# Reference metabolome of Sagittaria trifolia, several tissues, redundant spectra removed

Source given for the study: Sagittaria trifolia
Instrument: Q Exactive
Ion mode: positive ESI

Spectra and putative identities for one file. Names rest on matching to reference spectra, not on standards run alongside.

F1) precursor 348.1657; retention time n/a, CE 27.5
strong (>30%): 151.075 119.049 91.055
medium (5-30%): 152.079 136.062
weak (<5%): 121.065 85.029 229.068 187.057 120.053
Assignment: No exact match. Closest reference: 3-[4-[(2S,3R,4S,5S,6R)-3,4,5-trihydroxy-6-(hydroxymethyl)oxan-2-yl]oxyphenyl]prop-2-enoic acid, O=C(O)C=Cc1ccc(OC2OC(CO)C(O)C(O)C2O)cc1 ([M+NH4]+ 344.1340), shifted by +4.0313 (+H4). That gives C15H22O8 ([M+NH4]+). Suggests four more hydrogens. The link is tentative.
Annotated peaks: 85.029 C4H5O2+; 91.055 C7H7+; 119.049 C8H7O+; 151.075 C9H11O2+

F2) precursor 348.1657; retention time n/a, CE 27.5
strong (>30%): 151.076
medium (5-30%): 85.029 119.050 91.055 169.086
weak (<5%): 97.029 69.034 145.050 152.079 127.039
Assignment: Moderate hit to Homovanillyl alcohol 4-O-glucoside, OCCc1ccc(OC2OC(CO)C(O)C(O)C2O)c(OC)c1; C15H22O8 as [M+NH4]+. The formula is firmer than the structure. Class: Organooxygen compounds.
Annotated peaks: 85.029 C4H5O2+; 91.055 C7H7+; 119.050 C8H7O+; 145.050 C6H9O4+; 151.076 C9H11O2+; 169.086 C9H13O3+

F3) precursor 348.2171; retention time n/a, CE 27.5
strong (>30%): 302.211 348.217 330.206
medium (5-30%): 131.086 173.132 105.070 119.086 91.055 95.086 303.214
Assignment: C20H30NO4+; most likely C20H29NO4 as [M+H]+. No structure assigned. Estimated probability 0.84.
Annotated peaks: 91.055 C7H7+; 95.086 C7H11+; 105.070 C8H9+; 119.086 C9H11+; 131.086 C10H11+; 173.132 C13H17+; 302.211 C19H28NO2+ loss of CH2O2; 330.206 C20H28NO3+ loss of H2O; 348.217 precursor
